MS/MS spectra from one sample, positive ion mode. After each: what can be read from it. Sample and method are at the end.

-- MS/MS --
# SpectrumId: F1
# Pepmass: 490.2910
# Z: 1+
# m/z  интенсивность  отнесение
86.0970  36  C5H12N+
104.1071  367  C5H14NO+
124.9998  49
146.9820  254  C2H5NaO4P+
184.0739  602
285.2435  322  C17H33O3+
286.2467  84
387.1954  39
431.2179  999  C19H37NaO7P+ (C3H9N lost)
432.2211  254
433.2224  54
487.3463  40
490.2896  114  precursor
Call: [M+Na]+ of C22H46NO7P. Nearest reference: LPC 14:0; the fit is partial. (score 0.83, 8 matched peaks). Elutes at 5.9 min.

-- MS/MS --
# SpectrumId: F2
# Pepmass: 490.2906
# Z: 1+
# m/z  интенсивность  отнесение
86.0970  70  C5H12N+
104.1070  310  C5H14NO+
105.1117  26
125.0007  20
146.9823  260  C2H5NaO4P+
184.0745  109
285.2437  264  C17H33O3+
286.2479  44
376.2573  40
387.1951  34
431.2171  999  C19H37NaO7P+ (C3H9N lost)
432.2203  224
433.2248  43
490.2895  95  precursor
Call: C22H46NO7P, [M+Na]+: LPC 14:0 or an isomer (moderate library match). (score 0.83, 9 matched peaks). Elutes at 5.9 min.

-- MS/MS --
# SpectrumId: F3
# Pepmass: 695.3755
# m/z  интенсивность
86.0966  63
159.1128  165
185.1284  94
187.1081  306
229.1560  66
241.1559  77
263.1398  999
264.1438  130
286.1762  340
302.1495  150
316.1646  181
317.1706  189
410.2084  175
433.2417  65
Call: Not annotated. Elutes at 4.6 min.

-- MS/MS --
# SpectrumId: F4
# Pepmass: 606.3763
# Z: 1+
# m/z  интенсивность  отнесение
104.1082  392  C5H14NO+
184.0740  999
185.0760  57
201.0858  31
258.1096  36
544.2648  115
545.2718  104
546.2676  45
578.2457  39
586.3472  104
587.3582  39
588.3640  274  C34H44F2N7+ (H2O lost)
589.3693  98
606.3755  103  precursor
Call: C34H46F2N7O+ fits the precursor and fragments; [M+H]+ of C34H45F2N7O. Structure not assigned. Elutes at 5.3 min.

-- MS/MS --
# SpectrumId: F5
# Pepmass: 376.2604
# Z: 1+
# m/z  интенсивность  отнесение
125.0715  44  C6H9N2O+
126.0549  30  C6H8NO2+
208.1459  63  C11H18N3O+
209.1291  238  C11H17N2O2+
210.1315  28
218.1300  83  C12H16N3O+
219.1179  37
275.1761  101  C16H23N2O2+
292.2032  276  C16H26N3O2+ (C5H8O lost)
293.1900  147
302.1874  344  C17H24N3O2+ (C4H10O lost)
303.1909  88
358.2491  23  C21H32N3O2+ (H2O lost)
376.2606  999  precursor
Call: The ion is C21H34N3O3+. Elutes at 5.9 min.

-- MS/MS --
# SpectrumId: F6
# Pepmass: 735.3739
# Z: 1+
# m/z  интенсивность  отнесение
86.0973  103  C5H12N+
120.0811  241
173.1289  165  C8H17N2O2+
185.0935  214  C8H13N2O3+
201.1240  204  C9H17N2O3+
213.0883  773
227.1765  108  C12H23N2O2+
229.1561  148  C11H21N2O3+
235.1097  106  C12H15N2O3+
263.1048  158
297.1284  438
360.1555  296
509.2063  999
510.2105  327
Call: Likely formula C35H54N6O9S ([M+H]+, ion C35H55N6O9S+). Elutes at 4.4 min.
Structure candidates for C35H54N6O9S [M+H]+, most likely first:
- 0.07 CCC(C)C(NC(=O)C(N)CC(C)C)C(=O)N1CCCC1C(=O)NC(CC(=O)O)C(=O)NC(Cc1ccccc1)C(=O)NC(CCSC)C(=O)O (in silico)
- 0.05 CCC(C)C(N)C(=O)NC(C(=O)N1CCCC1C(=O)NC(CC(=O)O)C(=O)NC(Cc1ccccc1)C(=O)NC(CCSC)C(=O)O)C(C)CC (in silico)
- 0.88 not listed

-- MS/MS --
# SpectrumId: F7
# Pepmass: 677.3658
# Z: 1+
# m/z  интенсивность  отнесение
86.0969  25
136.0761  122  C8H10NO+
185.1656  129  C10H21N2O+
188.0712  46  C11H10NO2+
205.0981  88  C11H13N2O2+
213.1607  149  C11H21N2O2+
233.1292  46  C13H17N2O2+
261.1245  49  C14H17N2O3+
302.1507  999  C16H20N3O3+
303.1537  195
465.2135  182
466.2166  56
Call: Likely formula C36H48N6O7 ([M+H]+, ion C36H49N6O7+). Elutes at 4.3 min.
Structure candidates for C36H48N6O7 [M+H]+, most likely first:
- 0.20 CCC(C)C(N)C(=O)NC(C(=O)NC(Cc1ccc(O)cc1)C(=O)N1CCCC1C(=O)NC(Cc1c[nH]c2ccccc12)C(=O)O)C(C)C
- 0.13 CCC(C)C(NC(=O)C(N)C(C)C)C(=O)NC(Cc1ccc(O)cc1)C(=O)N1CCCC1C(=O)NC(Cc1c[nH]c2ccccc12)C(=O)O (in silico)
- 0.67 not listed

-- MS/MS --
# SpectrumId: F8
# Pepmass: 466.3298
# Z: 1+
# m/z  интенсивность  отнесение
86.0967  127  C5H12N+
104.1077  739  C5H14NO+
105.1105  43
125.0000  223  C2H6O4P+
166.0650  28
184.0738  999  C5H15NO4P+
185.0771  42
466.3296  241  precursor
Call: Likely formula C23H48NO6P ([M+H]+, ion C23H49NO6P+). Likely class: Glycerophospholipids. Elutes at 6.0 min.

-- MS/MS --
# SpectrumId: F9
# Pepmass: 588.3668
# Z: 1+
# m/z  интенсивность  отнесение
86.0969  30
104.1074  253  C5H14NO+
125.0003  40  C2H6O4P+
184.0740  999  C5H15NO4P+
185.0767  52
258.1108  34
331.2630  21
570.3557  51  C30H53NO7P+ (H2O lost)
588.3658  261  precursor
Call: [M+H]+ of PC 22:3, C30H54NO8P. Elutes at 5.8 min.

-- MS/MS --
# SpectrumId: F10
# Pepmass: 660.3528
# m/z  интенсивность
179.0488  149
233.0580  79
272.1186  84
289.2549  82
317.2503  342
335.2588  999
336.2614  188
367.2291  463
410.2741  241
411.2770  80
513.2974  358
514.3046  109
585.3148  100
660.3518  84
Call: No annotation. Elutes at 5.3 min.

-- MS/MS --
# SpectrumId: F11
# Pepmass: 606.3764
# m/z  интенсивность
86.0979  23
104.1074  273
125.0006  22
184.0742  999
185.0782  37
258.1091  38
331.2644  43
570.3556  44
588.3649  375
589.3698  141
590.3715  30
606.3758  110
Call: No annotation. Elutes at 5.3 min.

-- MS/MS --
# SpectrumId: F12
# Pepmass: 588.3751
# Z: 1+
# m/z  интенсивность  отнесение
86.0969  217  C5H12N+
120.0810  61
143.1179  40  C7H15N2O+
159.0932  65  C10H11N2+
184.0731  46  C7H10N3O3+
185.1664  312  C10H21N2O+
199.1813  89  C11H23N2O+
213.1605  394  C11H21N2O2+
215.1406  47  C10H19N2O3+
227.1749  71
229.1556  59  C11H21N2O3+
263.1396  999  C14H19N2O3+
264.1411  143
376.2226  64
Call: Likely formula C31H49N5O6 ([M+H]+, ion C31H50N5O6+). Elutes at 4.6 min.
Structure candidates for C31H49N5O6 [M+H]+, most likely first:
- 0.11 CCC(C)C(NC(=O)C(N)C(C)C)C(=O)NC(C(=O)N1CCCC1C(=O)NC(Cc1ccccc1)C(=O)O)C(C)CC (in silico)
- 0.89 not listed

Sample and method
Organism: Kyphosus
MS platform: maXis
Preparation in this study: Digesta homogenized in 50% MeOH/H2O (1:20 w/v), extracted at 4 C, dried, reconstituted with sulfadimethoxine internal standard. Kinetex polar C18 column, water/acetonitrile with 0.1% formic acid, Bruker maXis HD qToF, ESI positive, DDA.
Run details: material: gut digesta; method: polar C18, ESI positive, DDA, maXis HD; gut section: pyloric caeca; extract: 50% MeOH/H2O
Data set: Fishgut Samples from Kona June 2019
